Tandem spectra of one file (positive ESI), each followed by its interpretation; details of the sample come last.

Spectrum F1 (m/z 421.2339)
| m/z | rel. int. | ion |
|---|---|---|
| 421.2319 | 100 | precursor |
| 321.1431 | 71 | C12H27NaO6P+ (loss of C6H12O) |
| 146.9802 | 45 | C2H5NaO4P+ |
| 221.0534 | 29 | C6H15NaO5P+ |
| 203.0433 | 12 | C6H13NaO4P+ |
| 322.1400 | 10 |  |
| 137.0577 | 5 | C8H9O2+ |
| 337.2094 | 4 | C16H34O5P+ (loss of C2H5NaO2) |
ID: Ion C18H39NaO7P+, likely [M+Na]+ of C18H39O7P; structure open. Class: Organic phosphoric acids and derivatives. (p = 0.99). Observed at 6.6 min.
Candidates for C18H39O7P [M+Na]+, with the chance of each: Tri(butoxyethyl)phosphate, CCCCOCCOP(=O)(OCCOCCCC)OCCOCCCC 17% | something else 83%

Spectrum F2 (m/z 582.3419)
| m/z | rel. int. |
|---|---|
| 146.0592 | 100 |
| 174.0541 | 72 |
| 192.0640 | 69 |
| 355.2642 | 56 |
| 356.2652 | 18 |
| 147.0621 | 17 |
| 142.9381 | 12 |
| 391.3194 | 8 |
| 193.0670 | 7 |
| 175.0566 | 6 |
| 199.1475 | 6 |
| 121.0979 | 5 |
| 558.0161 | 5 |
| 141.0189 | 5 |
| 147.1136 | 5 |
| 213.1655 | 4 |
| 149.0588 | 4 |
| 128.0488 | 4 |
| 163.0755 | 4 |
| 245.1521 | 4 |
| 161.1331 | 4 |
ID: Not annotated. Observed at 6.1 min.

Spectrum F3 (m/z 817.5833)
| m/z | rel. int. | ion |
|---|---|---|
| 355.2622 | 100 | C24H35O2+ |
| 373.2717 | 60 | C24H37O3+ |
| 374.2769 | 30 | C24H38O3+• |
| 356.2644 | 29 |  |
| 391.2847 | 26 |  |
| 337.2505 | 20 | C24H33O+ |
| 357.2719 | 9 |  |
| 159.1136 | 5 |  |
| 392.2862 | 5 |  |
| 338.2583 | 5 |  |
| 161.1327 | 5 |  |
| 299.1390 | 4 | C22H19O+ |
| 199.1453 | 4 |  |
| 86.0990 | 4 |  |
| 185.1303 | 4 |  |
| 181.1194 | 3 |  |
ID: Composition C48H81O10+; not identified further. Class: Steroids and steroid derivatives. (p = 1.00). Observed at 5.0 min.
Candidates for C24H40O5 [2M+H]+, with the chance of each: cholic acid, CC(CCC(=O)O)C1CCC2C3C(O)CC4CC(O)CCC4(C)C3CC(O)C12C 30% | something else 70%

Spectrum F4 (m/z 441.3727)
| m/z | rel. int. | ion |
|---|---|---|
| 95.0848 | 100 | C7H11+ |
| 229.1936 | 61 | C17H25+ |
| 135.1154 | 46 | C10H15+ |
| 163.1470 | 46 | C12H19+ |
| 201.1629 | 46 | C15H21+ |
| 121.0996 | 38 | C9H13+ |
| 161.1321 | 38 | C12H17+ |
| 109.0993 | 36 |  |
| 203.1773 | 35 | C15H23+ |
| 133.0996 | 35 | C10H13+ |
| 107.0840 | 33 | C8H11+ |
| 215.1791 | 32 | C16H23+ |
| 147.1156 | 31 | C11H15+ |
| 423.3615 | 31 | C30H47O+ (loss of H2O) |
| 137.1317 | 30 | C10H17+ |
| 175.1466 | 29 | C13H19+ |
| 177.1622 | 29 | C13H21+ |
| 159.1145 | 28 |  |
| 189.1610 | 28 |  |
| 149.1323 | 27 | C11H17+ |
| 173.1317 | 26 | C13H17+ |
| 227.1767 | 26 | C17H23+ |
ID: Composition C30H49O2+; not identified further. (p = 1.00). Observed at 7.1 min.

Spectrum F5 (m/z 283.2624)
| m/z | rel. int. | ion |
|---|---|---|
| 135.1153 | 100 | C10H15+ (loss of C8H20O2) |
| 93.0690 | 88 | C7H9+ (loss of C11H26O2) |
| 121.1004 | 79 | C9H13+ (loss of C9H22O2) |
| 95.0847 | 79 | C7H11+ (loss of C11H24O2) |
| 149.1312 | 78 | C11H17+ (loss of C7H18O2) |
| 107.0847 | 73 | C8H11+ (loss of C10H24O2) |
| 97.0641 | 64 | C6H9O+ (loss of C12H26O) |
| 83.0844 | 63 | C6H11+ |
| 163.1462 | 49 |  |
| 81.0690 | 49 | C6H9+ |
| 97.1000 | 47 | C7H13+ (loss of C11H22O2) |
| 69.0689 | 41 | C5H9+ |
| 79.0531 | 40 | C6H7+ |
| 139.1107 | 34 | C9H15O+ (loss of C9H20O) |
| 111.0790 | 32 | C7H11O+ (loss of C11H24O) |
| 109.0996 | 32 | C8H13+ (loss of C10H22O2) |
| 125.0948 | 30 | C8H13O+ (loss of C10H22O) |
| 123.1155 | 27 | C9H15+ (loss of C9H20O2) |
| 191.1800 | 22 |  |
| 281.2484 | 22 |  |
| 177.1620 | 22 |  |
| 91.0535 | 21 | C7H7+ (loss of C11H28O2) |
ID: Ion C18H35O2+, likely [M+H]+ of C18H34O2; structure open. (p = 0.86). Observed at 7.0 min.

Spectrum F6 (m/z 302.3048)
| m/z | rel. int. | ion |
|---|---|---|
| 302.3044 | 100 | precursor |
| 284.2912 | 14 | C18H38NO+ (loss of H2O) |
| 106.0844 | 5 |  |
| 88.0752 | 3 |  |
| 258.2793 | 2 |  |
| 285.2994 | 2 |  |
ID: Composition C18H40NO2+; not identified further. (p = 1.00). Observed at 5.8 min.

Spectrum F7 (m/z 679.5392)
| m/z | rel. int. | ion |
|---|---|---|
| 538.5200 | 100 |  |
| 539.5223 | 44 |  |
| 312.2897 | 12 | C19H38NO2+ |
| 540.5272 | 7 |  |
| 142.9371 | 7 |  |
| 306.2787 | 7 | C20H36NO+ |
| 520.5090 | 6 |  |
| 536.5016 | 6 | C34H66NO3+ (loss of C2H10NO4P) |
| 264.2675 | 5 | C18H34N+ |
| 294.2794 | 3 |  |
| 518.4926 | 3 |  |
| 521.5129 | 2 |  |
| 313.2911 | 2 |  |
| 519.4910 | 2 |  |
| 264.8453 | 2 |  |
| 537.5072 | 1 |  |
| 270.2735 | 1 |  |
| 307.2794 | 1 |  |
| 265.2701 | 1 |  |
ID: Ion C36H76N2O7P+, likely [M+H]+ of C36H75N2O7P; structure open. Class: Organic phosphoric acids and derivatives. (p = 0.97). Observed at 9.1 min.

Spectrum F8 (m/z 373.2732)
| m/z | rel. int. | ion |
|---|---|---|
| 339.2307 | 100 | C23H31O2+ (loss of CH6O) |
| 321.2202 | 87 | C23H29O+ (loss of CH8O2) |
| 171.1153 | 74 | C13H15+ |
| 159.1158 | 57 | C12H15+ |
| 257.1522 | 51 | C17H21O2+ (loss of C7H16O) |
| 147.1151 | 48 | C11H15+ |
| 195.1162 | 48 | C15H15+ (loss of C9H22O3) |
| 213.1260 | 43 | C15H17O+ (loss of C9H20O2) |
| 169.1003 | 41 | C13H13+ |
| 145.1003 | 41 | C11H13+ |
| 185.1313 | 39 | C14H17+ (loss of C10H20O3) |
| 133.1003 | 39 | C10H13+ |
| 355.2616 | 35 | C24H35O2+ (loss of H2O) |
| 231.1372 | 34 | C15H19O2+ (loss of C9H18O) |
| 283.1685 | 32 |  |
| 277.1938 | 31 | C21H25+ (loss of C3H12O3) |
| 161.1321 | 30 | C12H17+ |
| 357.2417 | 26 | C23H33O3+ (loss of CH4) |
| 197.1313 | 26 | C15H17+ (loss of C9H20O3) |
| 229.1210 | 26 | C15H17O2+ (loss of C9H20O) |
| 239.1411 | 26 |  |
| 199.1471 | 26 | C15H19+ (loss of C9H18O3) |
ID: Composition C24H37O3+; not identified further. Class: Steroids and steroid derivatives. (p = 0.99). Observed at 4.5 min.

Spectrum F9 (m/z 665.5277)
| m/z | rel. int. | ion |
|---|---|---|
| 524.5034 | 100 | C33H66NO3+ (loss of C2H8NO4P) |
| 525.5065 | 42 |  |
| 312.2910 | 11 |  |
| 526.5028 | 11 |  |
| 311.2939 | 7 | C20H39O2+ |
| 506.4963 | 5 |  |
| 298.2736 | 4 |  |
| 313.2905 | 4 |  |
| 524.4354 | 3 |  |
| 299.2812 | 2 |  |
ID: Ion C35H74N2O7P+, likely [M+H]+ of C35H73N2O7P; structure open. Class: Organic phosphoric acids and derivatives. (p = 0.98). Observed at 8.7 min.

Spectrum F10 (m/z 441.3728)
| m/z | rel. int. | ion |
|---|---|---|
| 163.1469 | 100 | C12H19+ |
| 161.1315 | 82 | C12H17+ |
| 203.1785 | 82 | C15H23+ |
| 95.0846 | 80 | C7H11+ |
| 229.1942 | 75 | C17H25+ |
| 175.1469 | 71 | C13H19+ |
| 135.1158 | 69 | C10H15+ |
| 121.1000 | 65 | C9H13+ |
| 215.1783 | 57 | C16H23+ |
| 149.1315 | 57 | C11H17+ |
| 107.0846 | 55 | C8H11+ |
| 133.0999 | 55 | C10H13+ |
| 189.1629 | 53 | C14H21+ |
| 109.1001 | 52 | C8H13+ |
| 119.0844 | 51 | C9H11+ |
| 147.1157 | 50 | C11H15+ |
| 201.1629 | 48 | C15H21+ |
| 423.3616 | 47 | C30H47O+ (loss of H2O) |
| 177.1628 | 41 | C13H21+ |
| 159.1158 | 41 | C12H15+ |
| 173.1317 | 34 | C13H17+ |
| 123.1159 | 31 | C9H15+ |
ID: Soyaspongenol C, C30H48O2, [M+H]+, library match (level 2). SMILES CC1(C)C=CC2(C)CCC3(C)C(=CCC4C5(C)CCC(O)C(C)(CO)C5CCC43C)C2C1 Stereochemistry is not determined. Observed at 7.3 min.

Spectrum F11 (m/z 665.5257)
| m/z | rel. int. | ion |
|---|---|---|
| 524.5047 | 100 |  |
| 525.5073 | 40 |  |
| 526.5104 | 12 |  |
| 312.2892 | 9 | C19H38NO2+ |
| 311.2968 | 5 |  |
| 294.2793 | 5 |  |
| 506.4968 | 4 |  |
| 298.2729 | 3 |  |
| 313.2870 | 2 |  |
| 109.0997 | 2 |  |
| 663.4626 | 2 |  |
| 663.4227 | 2 |  |
| 270.2779 | 2 |  |
| 507.4933 | 2 |  |
| 527.5080 | 2 |  |
| 252.2621 | 2 |  |
| 283.2607 | 2 |  |
| 414.7763 | 2 |  |
ID: Ion C35H74N2O7P+, likely [M+H]+ of C35H73N2O7P; structure open. (p = 0.99). Observed at 8.8 min.

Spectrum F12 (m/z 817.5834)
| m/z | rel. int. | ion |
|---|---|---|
| 355.2627 | 100 | C24H35O2+ |
| 373.2732 | 85 | C24H37O3+ |
| 391.2834 | 28 | C24H39O4+ |
| 356.2662 | 27 |  |
| 374.2766 | 23 |  |
| 337.2521 | 15 | C24H33O+ |
| 392.2870 | 8 |  |
| 159.1159 | 7 | C12H15+ |
| 338.2555 | 4 |  |
| 357.2694 | 4 |  |
| 375.2797 | 3 |  |
| 319.2416 | 3 |  |
| 343.2627 | 3 |  |
| 161.1316 | 3 |  |
| 173.1318 | 2 |  |
| 145.1002 | 2 |  |
| 147.1158 | 2 |  |
| 199.1474 | 2 |  |
| 345.2785 | 2 |  |
| 193.1217 | 1 |  |
| 213.1629 | 1 |  |
| 207.1369 | 1 |  |
ID: Composition C48H81O10+; not identified further. (p = 1.00). Observed at 4.9 min.
Candidates for C24H40O5 [2M+H]+, with the chance of each: cholic acid, CC(CCC(=O)O)C1CCC2C3C(O)CC4CC(O)CCC4(C)C3CC(O)C12C 30% | something else 70%

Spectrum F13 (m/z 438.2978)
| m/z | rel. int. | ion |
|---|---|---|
| 266.2835 | 100 | C18H36N+ (loss of C3H9O6P) |
| 284.2944 | 19 | C18H38NO+ (loss of C3H7O5P) |
| 267.2868 | 16 |  |
| 355.2159 | 8 |  |
| 285.2975 | 8 |  |
| 438.2933 | 6 | precursor |
| 364.2603 | 5 | C18H39NO4P+ (loss of C3H6O2) |
ID: Ion C21H45NO6P+, likely [M+H]+ of C21H44NO6P; structure open. (p = 0.97). Observed at 6.6 min.

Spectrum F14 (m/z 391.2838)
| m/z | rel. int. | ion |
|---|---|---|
| 355.2626 | 100 | C24H35O2+ (loss of 2 H2O) |
| 159.1161 | 61 | C12H15+ |
| 161.1316 | 36 | C12H17+ |
| 147.1159 | 33 | C11H15+ |
| 356.2662 | 27 |  |
| 135.1153 | 25 | C10H15+ |
| 173.1311 | 20 | C13H17+ |
| 133.1002 | 20 | C10H13+ |
| 213.1628 | 18 | C16H21+ (loss of C8H18O4) |
| 145.1002 | 18 | C11H13+ |
| 119.0840 | 15 | C9H11+ |
| 149.1310 | 15 | C11H17+ |
| 199.1476 | 15 | C15H19+ (loss of C9H20O4) |
| 121.1007 | 14 | C9H13+ |
| 105.0686 | 13 | C8H9+ |
| 175.1477 | 13 | C13H19+ |
| 177.1263 | 13 | C12H17O+ |
| 337.2533 | 13 |  |
| 185.1317 | 12 | C14H17+ |
| 195.1368 | 12 | C12H19O2+ (loss of C12H20O2) |
| 109.1000 | 12 | C8H13+ |
| 254.2024 | 12 | C19H26+• |
ID: Ion C24H39O4+, likely [M+H]+ of C24H38O4; structure open. Class: Steroids and steroid derivatives. (p = 0.81). Observed at 4.8 min.
Candidates, with the chance of each: CC(CCC(=O)O)C1CCC2C3CC(=O)C4CC(O)CCC4(C)C3CCC12C as [M+H]+ 16% | 3beta,7beta-Dihydroxychol-5-en-24-oic Acid, CC(CCC(=O)O)C1CCC2C3C(O)C=C4CC(O)CCC4(C)C3CCC12C as [M+H]+ 6% | Muricholic acid, CC(CCC(=O)O)C1CCC2C3C(O)C(O)C4CC(O)CCC4(C)C3CCC12C as [M+H-H2O]+ 4% | 12alpha-hydroxy-3-oxo-5beta-cholan-24-oate, CC(CCC(=O)O)C1CCC2C3CCC4CC(=O)CCC4(C)C3CC(O)C12C as [M+H]+ 4% | something else 70%

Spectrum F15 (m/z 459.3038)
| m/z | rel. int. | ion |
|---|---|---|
| 291.1140 | 100 | C16H20O3P+ (loss of C12H24) |
| 347.1767 | 84 | C20H28O3P+ (loss of C8H16) |
| 235.0513 | 67 |  |
| 236.0527 | 19 |  |
| 184.8878 | 18 |  |
| 348.1818 | 17 |  |
| 292.1183 | 11 |  |
| 403.2342 | 10 | C24H36O3P+ (loss of C4H8) |
| 95.0477 | 7 |  |
| 252.8784 | 7 |  |
| 349.1857 | 6 |  |
| 147.1189 | 6 |  |
| 459.2971 | 5 | precursor |
ID: Ion C28H44O3P+, likely [M+H]+ of C28H43O3P; structure open. (p = 0.91). Observed at 9.1 min.
Candidates for C28H43O3P [M+H]+, with the chance of each: bis(2,4-ditert-butylphenyl) hydrogen phosphite, CC(C)(C)c1ccc(OP(O)Oc2ccc(C(C)(C)C)cc2C(C)(C)C)c(C(C)(C)C)c1 49% | bis(3,5-ditert-butylphenyl) hydrogen phosphite, CC(C)(C)c1cc(OP(O)Oc2cc(C(C)(C)C)cc(C(C)(C)C)c2)cc(C(C)(C)C)c1 3% | bis(3,4-ditert-butylphenyl) hydrogen phosphite, CC(C)(C)c1ccc(OP(O)Oc2ccc(C(C)(C)C)c(C(C)(C)C)c2)cc1C(C)(C)C 3% | something else 45%

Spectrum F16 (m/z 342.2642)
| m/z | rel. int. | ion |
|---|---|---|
| 240.2311 | 100 | C15H30NO+ (loss of C4H6O3) |
| 85.0275 | 37 | C4H5O2+ |
| 241.2348 | 21 |  |
| 283.1871 | 10 | C16H27O4+ (loss of C3H9N) |
| 342.2665 | 7 |  |
| 183.1748 | 6 |  |
| 157.0478 | 5 | C7H9O4+ (loss of C12H27N) |
ID: Composition C19H36NO4+; not identified further. (p = 1.00). Observed at 5.2 min.

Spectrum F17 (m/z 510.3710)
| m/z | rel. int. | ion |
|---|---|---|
| 369.3506 | 100 | C27H45+ (loss of C2H8NO4P) |
| 142.0254 | 98 | C2H9NO4P+ |
| 147.1151 | 51 | C11H15+ |
| 161.1320 | 35 | C12H17+ |
| 370.3568 | 22 |  |
| 135.1160 | 21 | C10H15+ |
| 109.1004 | 19 | C8H13+ |
| 95.0853 | 16 | C7H11+ |
| 175.1464 | 16 | C13H19+ |
| 149.1304 | 13 | C11H17+ |
| 123.1164 | 12 | C9H15+ |
| 243.2095 | 11 | C18H27+ |
| 215.1808 | 9 |  |
| 229.1938 | 9 | C17H25+ |
| 217.1946 | 9 | C16H25+ |
| 133.0995 | 9 | C10H13+ |
| 189.1640 | 8 |  |
| 257.2227 | 8 |  |
| 121.1004 | 8 | C9H13+ |
| 259.2380 | 7 |  |
| 287.2747 | 7 |  |
| 233.2238 | 7 | C17H29+ |
ID: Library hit: CC(C)CCCC(C)C1CCC2C3CC=C4CC(OP(=O)(O)OCCN)CCC4(C)C3CCC12C; C29H52NO4P; [M+H]+. Observed at 7.9 min.

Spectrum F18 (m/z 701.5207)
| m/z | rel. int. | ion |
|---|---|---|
| 560.5027 | 100 |  |
| 658.4775 | 90 | C34H70NNaO7P+ (loss of C2H5N) |
| 701.5189 | 80 | precursor |
| 561.5048 | 40 |  |
| 659.4794 | 38 |  |
| 334.2697 | 37 |  |
| 578.5086 | 26 | C34H69NNaO4+ (loss of C2H6NO3P) |
| 184.0731 | 19 |  |
| 335.2751 | 11 |  |
| 562.5125 | 10 | C34H69NNaO3+ (loss of C2H6NO4P) |
| 348.2876 | 9 | C22H38NO2+ |
| 699.5048 | 8 |  |
| 164.0027 | 8 |  |
| 558.4858 | 7 |  |
| 660.4805 | 6 |  |
| 538.5254 | 6 |  |
| 579.5177 | 5 |  |
| 559.4971 | 5 |  |
| 656.4615 | 4 | C34H68NNaO7P+ (loss of C2H7N) |
| 699.4406 | 4 |  |
| 539.5154 | 4 |  |
| 580.5142 | 3 |  |
ID: Composition C36H75N2NaO7P+; not identified further. This ion alone may not settle the call. (p = 0.97). Observed at 9.2 min.

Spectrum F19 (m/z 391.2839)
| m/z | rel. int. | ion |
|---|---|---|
| 355.2623 | 100 | C24H35O2+ (loss of 2 H2O) |
| 159.1158 | 64 | C12H15+ |
| 133.1000 | 25 | C10H13+ |
| 356.2656 | 22 |  |
| 145.1000 | 20 | C11H13+ |
| 337.2521 | 20 | C24H33O+ (loss of 3 H2O) |
| 161.1315 | 20 | C12H17+ |
| 147.1157 | 19 | C11H15+ |
| 173.1312 | 19 | C13H17+ |
| 199.1472 | 18 | C15H19+ (loss of C9H20O4) |
| 373.2729 | 17 | C24H37O3+ (loss of H2O) |
| 105.0688 | 16 | C8H9+ |
| 135.1157 | 16 | C10H15+ |
| 213.1627 | 16 | C16H21+ (loss of C8H18O4) |
| 131.0845 | 12 | C10H11+ |
| 195.1367 | 12 | C12H19O2+ (loss of C12H20O2) |
| 185.1311 | 11 | C14H17+ |
| 121.1002 | 10 | C9H13+ |
| 177.1263 | 10 | C12H17O+ |
| 107.0845 | 10 | C8H11+ |
| 119.0842 | 10 | C9H11+ |
| 95.0846 | 9 | C7H11+ |
ID: Composition C24H39O4+; not identified further. Class: Steroids and steroid derivatives. (p = 1.00). Observed at 4.9 min.

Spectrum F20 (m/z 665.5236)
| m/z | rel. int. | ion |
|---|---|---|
| 524.5042 | 100 |  |
| 525.5073 | 44 |  |
| 312.2888 | 11 | C19H38NO2+ |
| 526.5065 | 7 |  |
| 506.4894 | 6 | C33H64NO2+ (loss of C2H10NO5P) |
| 298.2735 | 4 |  |
| 507.4976 | 3 |  |
| 311.2946 | 3 |  |
| 294.2782 | 3 |  |
| 597.4092 | 2 |  |
| 109.0996 | 2 |  |
| 252.2666 | 2 |  |
| 598.4109 | 2 |  |
| 270.2753 | 2 |  |
| 184.8858 | 1 |  |
| 280.2640 | 1 |  |
| 313.2888 | 1 |  |
| 95.0838 | 1 |  |
| 295.2826 | 1 |  |
| 238.2481 | 1 |  |
ID: Ion C35H74N2O7P+, likely [M+H]+ of C35H73N2O7P; structure open. (p = 0.99). Observed at 8.8 min.

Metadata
Source: Mus musculus
Instrument: maXis
Health: unhealthy (Salmonella infected)
Time: day 15
Extract: 50% methanol
Material: feces
Method: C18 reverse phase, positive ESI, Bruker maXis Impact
Treatment: Salmonella infection
Sex: female
Title: SEED - Mouse Fecal Samples
Tags: mouse, fecal, CMI, SEED
